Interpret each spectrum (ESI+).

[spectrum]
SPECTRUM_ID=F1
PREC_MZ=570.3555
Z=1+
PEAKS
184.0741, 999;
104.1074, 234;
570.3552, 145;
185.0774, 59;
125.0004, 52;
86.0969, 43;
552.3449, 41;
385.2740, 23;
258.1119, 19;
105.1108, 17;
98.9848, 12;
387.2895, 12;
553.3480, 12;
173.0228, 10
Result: LPC 22:5, C30H52NO7P, [M+H]+; lysophosphatidylcholine by its class-specific fragments. Retention time: 6.4 min.
Annotated peaks: 570.3552: precursor | 552.3449: C30H51NO6P+ (loss of H2O) | 184.0741: C5H15NO4P+ | 125.0004: C2H6O4P+ | 104.1074: C5H14NO+ | 86.0969: C5H12N+

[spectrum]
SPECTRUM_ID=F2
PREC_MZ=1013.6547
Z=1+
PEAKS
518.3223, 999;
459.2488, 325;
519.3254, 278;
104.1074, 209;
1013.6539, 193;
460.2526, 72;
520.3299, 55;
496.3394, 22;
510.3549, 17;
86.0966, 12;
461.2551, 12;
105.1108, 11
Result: Ion formula C48H100N2NaO14P2+; adduct and structure open. Retention time: 6.4 min.
Annotated peaks: 1013.6539: precursor | 104.1074: C5H14NO+

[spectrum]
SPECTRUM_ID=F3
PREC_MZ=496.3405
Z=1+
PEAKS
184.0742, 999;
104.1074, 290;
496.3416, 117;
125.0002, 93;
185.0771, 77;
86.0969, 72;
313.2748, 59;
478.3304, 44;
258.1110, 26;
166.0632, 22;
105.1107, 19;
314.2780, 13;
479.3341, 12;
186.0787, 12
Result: lysophosphatidylcholine; LPC 16:0; C24H50NO7P; [M+H]+. Retention time: 6.4 min.
Annotated peaks: 496.3416: precursor | 478.3304: C24H49NO6P+ (loss of H2O) | 313.2748: C19H37O3+ (loss of C5H14NO4P) | 184.0742: C5H15NO4P+ | 125.0002: C2H6O4P+ | 104.1074: C5H14NO+ | 86.0969: C5H12N+

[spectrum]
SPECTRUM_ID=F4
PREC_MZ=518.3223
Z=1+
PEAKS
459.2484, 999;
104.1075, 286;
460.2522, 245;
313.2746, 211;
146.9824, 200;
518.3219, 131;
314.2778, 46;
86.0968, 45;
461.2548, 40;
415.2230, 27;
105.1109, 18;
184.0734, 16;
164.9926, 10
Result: C24H50NO7P, [M+Na]+: LPC 16:0 or an isomer (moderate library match). May be an in-source fragment of F2. Retention time: 6.5 min.
Annotated peaks: 518.3219: precursor | 459.2484: C21H41NaO7P+ (loss of C3H9N) | 415.2230: C19H37NaO6P+ (loss of C5H13NO) | 313.2746: C19H37O3+ | 146.9824: C2H5NaO4P+ | 104.1075: C5H14NO+ | 86.0968: C5H12N+

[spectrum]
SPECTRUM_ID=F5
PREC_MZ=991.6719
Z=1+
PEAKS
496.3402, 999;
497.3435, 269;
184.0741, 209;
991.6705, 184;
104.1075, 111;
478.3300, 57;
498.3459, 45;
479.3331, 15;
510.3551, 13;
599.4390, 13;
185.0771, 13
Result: Ion formula C48H101N2O14P2+; adduct and structure open. Retention time: 6.5 min.
Annotated peaks: 991.6705: precursor | 478.3300: C24H49NO6P+ | 184.0741: C5H15NO4P+ | 104.1075: C5H14NO+

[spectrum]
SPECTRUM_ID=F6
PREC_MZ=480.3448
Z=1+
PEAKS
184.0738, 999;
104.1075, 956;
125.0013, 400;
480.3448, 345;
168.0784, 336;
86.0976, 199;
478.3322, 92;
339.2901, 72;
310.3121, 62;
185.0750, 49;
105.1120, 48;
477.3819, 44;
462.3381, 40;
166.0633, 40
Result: Likely formula C24H50NO6P ([M+H]+, ion C24H51NO6P+). Retention time: 6.5 min.
Annotated peaks: 480.3448: precursor | 462.3381: C24H49NO5P+ (loss of H2O) | 339.2901: C21H39O3+ (loss of C3H12NO3P) | 310.3121: C20H40NO+ (loss of C4H11O5P) | 184.0738: C5H15NO4P+ | 168.0784: C5H15NO3P+ | 125.0013: C2H6O4P+ | 104.1075: C5H14NO+ | 86.0976: C5H12N+

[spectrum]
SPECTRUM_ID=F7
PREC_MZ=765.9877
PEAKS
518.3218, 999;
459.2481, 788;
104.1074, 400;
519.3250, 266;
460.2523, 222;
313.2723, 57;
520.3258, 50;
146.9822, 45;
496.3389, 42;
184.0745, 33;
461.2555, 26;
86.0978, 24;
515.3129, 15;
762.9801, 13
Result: Not annotated. Retention time: 6.5 min.

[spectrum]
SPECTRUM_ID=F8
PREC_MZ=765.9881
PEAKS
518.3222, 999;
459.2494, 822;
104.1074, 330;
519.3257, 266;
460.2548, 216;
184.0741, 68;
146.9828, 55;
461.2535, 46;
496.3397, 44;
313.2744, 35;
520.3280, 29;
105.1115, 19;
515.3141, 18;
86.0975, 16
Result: No annotation. Retention time: 6.5 min.

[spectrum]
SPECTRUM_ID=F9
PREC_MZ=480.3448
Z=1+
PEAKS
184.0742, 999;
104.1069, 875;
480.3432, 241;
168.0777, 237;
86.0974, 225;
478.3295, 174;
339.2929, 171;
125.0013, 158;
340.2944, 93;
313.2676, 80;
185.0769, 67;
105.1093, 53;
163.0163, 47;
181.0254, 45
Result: Likely formula C24H50NO6P ([M+H]+, ion C24H51NO6P+). Retention time: 6.5 min.
Annotated peaks: 480.3432: precursor | 184.0742: C5H15NO4P+ | 163.0163: C5H8O4P+ | 125.0013: C2H6O4P+ | 104.1069: C5H14NO+ | 86.0974: C5H12N+

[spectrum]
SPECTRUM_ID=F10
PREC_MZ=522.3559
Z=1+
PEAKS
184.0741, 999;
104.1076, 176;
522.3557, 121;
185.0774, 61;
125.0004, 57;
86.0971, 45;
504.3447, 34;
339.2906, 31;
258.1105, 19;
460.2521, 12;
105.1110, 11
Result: LPC 18:1, C26H52NO7P, [M+H]+; lysophosphatidylcholine by its class-specific fragments. Retention time: 6.6 min.
Annotated peaks: 522.3557: precursor | 184.0741: C5H15NO4P+ | 125.0004: C2H6O4P+ | 104.1076: C5H14NO+ | 86.0971: C5H12N+

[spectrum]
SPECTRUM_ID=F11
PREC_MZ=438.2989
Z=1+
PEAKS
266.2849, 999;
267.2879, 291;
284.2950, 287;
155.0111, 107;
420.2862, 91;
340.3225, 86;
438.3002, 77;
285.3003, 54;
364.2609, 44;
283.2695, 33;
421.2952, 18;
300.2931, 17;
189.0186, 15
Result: Tentative: LPE O-16:1 (C21H44NO6P, [M+H]+). Retention time: 6.6 min.
Annotated peaks: 438.3002: precursor | 364.2609: C18H39NO4P+ (loss of C3H6O2) | 284.2950: C18H38NO+ (loss of C3H7O5P) | 266.2849: C18H36N+ (loss of C3H9O6P) | 155.0111: C3H8O5P+

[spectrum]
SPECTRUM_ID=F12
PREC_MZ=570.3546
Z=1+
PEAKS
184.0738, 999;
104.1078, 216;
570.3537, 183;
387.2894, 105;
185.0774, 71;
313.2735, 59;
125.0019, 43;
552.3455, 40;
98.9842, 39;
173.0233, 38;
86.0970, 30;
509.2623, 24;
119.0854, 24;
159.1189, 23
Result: lysophosphatidylcholine; LPC 22:5; C30H52NO7P; [M+H]+. Retention time: 6.6 min.
Annotated peaks: 570.3537: precursor | 387.2894: C25H39O3+ (loss of C5H14NO4P) | 313.2735: C19H37O3+ | 184.0738: C5H15NO4P+ | 104.1078: C5H14NO+

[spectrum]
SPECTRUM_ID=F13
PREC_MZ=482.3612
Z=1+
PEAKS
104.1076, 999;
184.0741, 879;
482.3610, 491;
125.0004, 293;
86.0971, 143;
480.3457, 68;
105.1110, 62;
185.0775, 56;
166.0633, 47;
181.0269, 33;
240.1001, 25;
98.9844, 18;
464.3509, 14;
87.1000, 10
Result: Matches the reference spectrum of LPC O-16:0: C24H52NO6P, ion [M+H]+. Retention time: 6.6 min.
Annotated peaks: 482.3610: precursor | 184.0741: C5H15NO4P+ | 166.0633: C5H13NO3P+ | 125.0004: C2H6O4P+ | 104.1076: C5H14NO+ | 98.9844: H4O4P+ | 86.0971: C5H12N+

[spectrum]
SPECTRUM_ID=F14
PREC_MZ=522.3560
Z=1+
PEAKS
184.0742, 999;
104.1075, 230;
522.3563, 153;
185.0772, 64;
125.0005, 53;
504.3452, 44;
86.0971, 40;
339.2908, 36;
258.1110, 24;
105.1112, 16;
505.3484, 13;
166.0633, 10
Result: Level 3: LPC 18:1 | C26H52NO7P | [M+H]+. Retention time: 6.6 min.
Annotated peaks: 522.3563: precursor | 504.3452: C26H51NO6P+ (loss of H2O) | 184.0742: C5H15NO4P+ | 125.0005: C2H6O4P+ | 104.1075: C5H14NO+

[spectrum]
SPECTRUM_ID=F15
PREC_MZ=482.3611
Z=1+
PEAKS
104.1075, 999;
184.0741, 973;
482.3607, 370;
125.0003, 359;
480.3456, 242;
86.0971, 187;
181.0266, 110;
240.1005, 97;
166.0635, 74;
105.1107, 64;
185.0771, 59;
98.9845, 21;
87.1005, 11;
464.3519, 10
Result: [M+H]+ of LPC O-16:0, C24H52NO6P; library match, given at the level the spectrum supports. Retention time: 6.6 min.
Annotated peaks: 482.3607: precursor | 184.0741: C5H15NO4P+ | 166.0635: C5H13NO3P+ | 125.0003: C2H6O4P+ | 104.1075: C5H14NO+ | 98.9845: H4O4P+ | 86.0971: C5H12N+

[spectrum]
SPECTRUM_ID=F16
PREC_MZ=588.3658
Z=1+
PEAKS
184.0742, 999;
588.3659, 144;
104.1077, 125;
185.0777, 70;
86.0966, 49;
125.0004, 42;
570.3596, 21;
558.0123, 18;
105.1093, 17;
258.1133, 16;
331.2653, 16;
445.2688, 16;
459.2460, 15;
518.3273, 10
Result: [M+H]+ of PC 22:3, C30H54NO8P. Retention time: 6.7 min.
Annotated peaks: 588.3659: precursor | 184.0742: C5H15NO4P+ | 125.0004: C2H6O4P+ | 104.1077: C5H14NO+ | 86.0966: C5H12N+

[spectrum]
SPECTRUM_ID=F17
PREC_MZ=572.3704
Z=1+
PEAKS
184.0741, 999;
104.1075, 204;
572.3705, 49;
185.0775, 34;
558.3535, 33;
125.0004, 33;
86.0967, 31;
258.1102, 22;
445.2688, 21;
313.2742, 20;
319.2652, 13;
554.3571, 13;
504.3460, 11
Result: lysophosphatidylcholine; LPC 22:4; C30H54NO7P; [M+H]+. Retention time: 6.7 min.
Annotated peaks: 572.3705: precursor | 184.0741: C5H15NO4P+ | 104.1075: C5H14NO+

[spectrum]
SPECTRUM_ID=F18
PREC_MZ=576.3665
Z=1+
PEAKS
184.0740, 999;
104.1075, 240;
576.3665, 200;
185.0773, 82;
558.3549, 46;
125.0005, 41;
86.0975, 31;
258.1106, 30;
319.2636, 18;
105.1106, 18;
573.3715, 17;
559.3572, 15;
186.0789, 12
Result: Level 3: related to LPC 18:2, with +C3H4O (+56.0262 Da). Ion C29H55NO8P+, neutral C29H54NO8P. Retention time: 6.7 min.
Annotated peaks: 576.3665: precursor | 558.3549: C29H53NO7P+ (loss of H2O) | 184.0740: C5H15NO4P+ | 125.0005: C2H6O4P+ | 104.1075: C5H14NO+ | 86.0975: C5H12N+

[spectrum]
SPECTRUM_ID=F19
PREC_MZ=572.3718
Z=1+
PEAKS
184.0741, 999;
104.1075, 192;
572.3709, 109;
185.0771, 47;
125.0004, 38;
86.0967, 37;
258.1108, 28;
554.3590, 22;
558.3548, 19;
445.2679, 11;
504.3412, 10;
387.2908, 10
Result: [M+H]+ of LPC 22:4, C30H54NO7P (rule-based lipid annotation). Retention time: 6.7 min.
Annotated peaks: 572.3709: precursor | 184.0741: C5H15NO4P+ | 104.1075: C5H14NO+

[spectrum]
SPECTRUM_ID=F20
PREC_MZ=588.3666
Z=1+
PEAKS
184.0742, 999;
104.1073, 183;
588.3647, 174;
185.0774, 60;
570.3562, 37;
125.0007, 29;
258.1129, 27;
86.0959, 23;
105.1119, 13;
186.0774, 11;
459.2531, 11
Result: [M+H]+ of PC 22:3, C30H54NO8P. Retention time: 6.7 min.
Annotated peaks: 588.3647: precursor | 184.0742: C5H15NO4P+ | 104.1073: C5H14NO+

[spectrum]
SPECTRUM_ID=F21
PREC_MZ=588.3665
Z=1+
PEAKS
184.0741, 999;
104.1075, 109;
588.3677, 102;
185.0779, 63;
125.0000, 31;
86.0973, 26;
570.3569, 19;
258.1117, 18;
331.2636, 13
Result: [M+H]+ of PC 22:3, C30H54NO8P. Retention time: 6.8 min.
Annotated peaks: 588.3677: precursor | 184.0741: C5H15NO4P+ | 104.1075: C5H14NO+

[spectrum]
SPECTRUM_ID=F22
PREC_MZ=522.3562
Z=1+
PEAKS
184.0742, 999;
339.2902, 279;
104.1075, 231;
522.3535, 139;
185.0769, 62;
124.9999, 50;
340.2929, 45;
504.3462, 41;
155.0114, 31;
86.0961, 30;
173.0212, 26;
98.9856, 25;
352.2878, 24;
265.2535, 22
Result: [M+H]+ of LPC 18:1, C26H52NO7P (rule-based lipid annotation). Retention time: 6.8 min.
Annotated peaks: 522.3535: precursor | 504.3462: C26H51NO6P+ (loss of H2O) | 339.2902: C21H39O3+ (loss of C5H14NO4P) | 184.0742: C5H15NO4P+ | 124.9999: C2H6O4P+ | 104.1075: C5H14NO+

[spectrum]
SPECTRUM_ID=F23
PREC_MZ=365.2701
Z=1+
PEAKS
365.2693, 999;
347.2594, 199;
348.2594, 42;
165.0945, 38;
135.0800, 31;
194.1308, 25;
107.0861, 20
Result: Likely formula C22H36O4 ([M+H]+, ion C22H37O4+). Retention time: 6.8 min.
Annotated peaks: 365.2693: precursor | 347.2594: C22H35O3+ (loss of H2O) | 194.1308: C12H18O2+• | 135.0800: C9H11O+ | 107.0861: C8H11+

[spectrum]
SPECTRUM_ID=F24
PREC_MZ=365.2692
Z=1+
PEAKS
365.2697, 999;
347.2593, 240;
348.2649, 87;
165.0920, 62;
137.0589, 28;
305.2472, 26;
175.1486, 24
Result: Likely formula C22H36O4 ([M+H]+, ion C22H37O4+). Retention time: 6.8 min.
Annotated peaks: 365.2697: precursor | 347.2593: C22H35O3+ (loss of H2O) | 305.2472: C20H33O2+ (loss of C2H4O2) | 175.1486: C13H19+ (loss of C9H18O4) | 165.0920: C10H13O2+

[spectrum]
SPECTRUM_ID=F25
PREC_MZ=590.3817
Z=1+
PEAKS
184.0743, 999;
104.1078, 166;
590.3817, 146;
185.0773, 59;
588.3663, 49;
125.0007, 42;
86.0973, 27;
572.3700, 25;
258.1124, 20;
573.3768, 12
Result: Likely formula C30H56NO8P ([M+H]+, ion C30H57NO8P+). Class: Glycerophospholipids. Retention time: 6.8 min.
Annotated peaks: 590.3817: precursor | 184.0743: C5H15NO4P+ | 125.0007: C2H6O4P+ | 104.1078: C5H14NO+
Ranked candidates for C30H56NO8P [M+H]+: CCCCCc1oc(CCCCCCCCCCC(=O)OCC(O)COP(=O)([O-])OCC[N+](C)(C)C)c(C)c1C (in silico) 0.13 | CCCCCc1oc(CCCCCCCCCCC(=O)OC(CO)COP(=O)([O-])OCC[N+](C)(C)C)c(C)c1C (in silico) 0.07 | not listed 0.80

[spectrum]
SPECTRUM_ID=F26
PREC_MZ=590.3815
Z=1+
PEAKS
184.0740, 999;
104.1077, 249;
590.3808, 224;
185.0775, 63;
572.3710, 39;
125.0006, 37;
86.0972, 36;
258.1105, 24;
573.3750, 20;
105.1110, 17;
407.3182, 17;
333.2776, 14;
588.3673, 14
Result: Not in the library, but it fragments like LPC 18:2 offset by +70.0419 = +C4H6O. Formula C30H56NO8P, [M+H]+. Retention time: 6.9 min.
Annotated peaks: 590.3808: precursor | 572.3710: C30H55NO7P+ (loss of H2O) | 184.0740: C5H15NO4P+ | 125.0006: C2H6O4P+ | 104.1077: C5H14NO+ | 86.0972: C5H12N+

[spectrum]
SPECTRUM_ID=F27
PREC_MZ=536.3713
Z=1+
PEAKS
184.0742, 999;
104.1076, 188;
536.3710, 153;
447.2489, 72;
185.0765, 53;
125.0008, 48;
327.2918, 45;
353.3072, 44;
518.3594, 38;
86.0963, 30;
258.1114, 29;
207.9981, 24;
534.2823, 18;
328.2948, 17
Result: LPC 19:1, C27H54NO7P, [M+H]+; lysophosphatidylcholine by its class-specific fragments. Retention time: 6.9 min.
Annotated peaks: 536.3710: precursor | 353.3072: C22H41O3+ (loss of C5H14NO4P) | 327.2918: C20H39O3+ | 184.0742: C5H15NO4P+ | 125.0008: C2H6O4P+ | 104.1076: C5H14NO+

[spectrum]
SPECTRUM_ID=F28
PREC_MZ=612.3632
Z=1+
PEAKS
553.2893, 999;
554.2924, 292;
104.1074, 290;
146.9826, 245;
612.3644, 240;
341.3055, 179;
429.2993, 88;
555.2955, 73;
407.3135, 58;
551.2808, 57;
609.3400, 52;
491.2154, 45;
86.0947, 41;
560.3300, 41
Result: [M+Na]+ of PC 22:2, C30H56NO8P. Another ion of the same compound would help confirm this. Retention time: 6.9 min.
Annotated peaks: 612.3644: precursor | 553.2893: C27H47NaO8P+ (loss of C3H9N) | 407.3135: C23H44NaO4+ | 341.3055: C21H41O3+ | 146.9826: C2H5NaO4P+ | 104.1074: C5H14NO+

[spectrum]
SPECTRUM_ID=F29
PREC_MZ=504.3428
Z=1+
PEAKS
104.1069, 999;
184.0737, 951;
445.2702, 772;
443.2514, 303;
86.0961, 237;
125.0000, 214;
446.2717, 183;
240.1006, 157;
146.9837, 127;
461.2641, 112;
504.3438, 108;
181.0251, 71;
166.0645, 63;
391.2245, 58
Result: Ion formula C24H52NNaO6P+; adduct and structure open. Class: Glycerophospholipids. Retention time: 6.9 min.
Annotated peaks: 504.3438: precursor | 445.2702: C21H43NaO6P+ (loss of C3H9N) | 391.2245: C17H37NaO6P+ (loss of C7H15N) | 181.0251: C3H11NaO5P+ | 166.0645: C5H13NO3P+ | 104.1069: C5H14NO+ | 86.0961: C5H12N+

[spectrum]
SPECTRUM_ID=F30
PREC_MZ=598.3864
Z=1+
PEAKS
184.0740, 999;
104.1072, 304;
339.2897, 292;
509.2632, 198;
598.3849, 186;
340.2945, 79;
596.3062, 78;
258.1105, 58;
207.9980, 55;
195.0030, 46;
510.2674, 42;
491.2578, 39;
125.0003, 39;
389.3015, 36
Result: [M+H]+ of LPC 24:5, C32H56NO7P (rule-based lipid annotation). Retention time: 7.0 min.
Annotated peaks: 598.3849: precursor | 339.2897: C21H39O3+ | 258.1105: C8H21NO6P+ | 184.0740: C5H15NO4P+ | 104.1072: C5H14NO+

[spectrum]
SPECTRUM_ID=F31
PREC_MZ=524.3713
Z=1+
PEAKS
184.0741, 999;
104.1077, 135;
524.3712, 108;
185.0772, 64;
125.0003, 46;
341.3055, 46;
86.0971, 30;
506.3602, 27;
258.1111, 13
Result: lysophosphatidylcholine; LPC 18:0; C26H54NO7P; [M+H]+. Retention time: 7.0 min.
Annotated peaks: 524.3712: precursor | 341.3055: C21H41O3+ (loss of C5H14NO4P) | 184.0741: C5H15NO4P+ | 125.0003: C2H6O4P+ | 104.1077: C5H14NO+

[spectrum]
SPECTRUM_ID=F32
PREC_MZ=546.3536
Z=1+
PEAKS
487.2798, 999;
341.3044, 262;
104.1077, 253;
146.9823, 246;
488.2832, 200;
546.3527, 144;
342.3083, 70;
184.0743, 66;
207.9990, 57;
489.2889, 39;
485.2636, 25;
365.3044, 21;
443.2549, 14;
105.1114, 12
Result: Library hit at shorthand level: LPC 18:0 | C26H54NO7P | [M+Na]+. Retention time: 7.1 min.
Annotated peaks: 546.3527: precursor | 487.2798: C23H45NaO7P+ (loss of C3H9N) | 443.2549: C21H41NaO6P+ (loss of C5H13NO) | 146.9823: C2H5NaO4P+ | 104.1077: C5H14NO+

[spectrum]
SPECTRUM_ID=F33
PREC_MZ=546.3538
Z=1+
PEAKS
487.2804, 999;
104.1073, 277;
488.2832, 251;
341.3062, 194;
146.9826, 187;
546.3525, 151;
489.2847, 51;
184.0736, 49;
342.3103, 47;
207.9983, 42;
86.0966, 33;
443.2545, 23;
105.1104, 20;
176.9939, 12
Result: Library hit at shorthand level: LPC 18:0 | C26H54NO7P | [M+Na]+. Retention time: 7.1 min.
Annotated peaks: 546.3525: precursor | 487.2804: C23H45NaO7P+ (loss of C3H9N) | 341.3062: C21H41O3+ | 146.9826: C2H5NaO4P+ | 104.1073: C5H14NO+ | 86.0966: C5H12N+

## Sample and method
Organism: Kyphosus
Mass spectrometer: maXis
Preparation in this study: Digesta homogenized in 50% MeOH/H2O (1:20 w/v), extracted at 4 C, dried, reconstituted with sulfadimethoxine internal standard. Kinetex polar C18 column, water/acetonitrile with 0.1% formic acid, Bruker maXis HD qToF, ESI positive, DDA.
This injection: gut section: pyloric caeca; method: polar C18, ESI positive, DDA, maXis HD; material: gut digesta; extract: 50% MeOH/H2O
Dataset: Fishgut Samples from Kona June 2019
Repository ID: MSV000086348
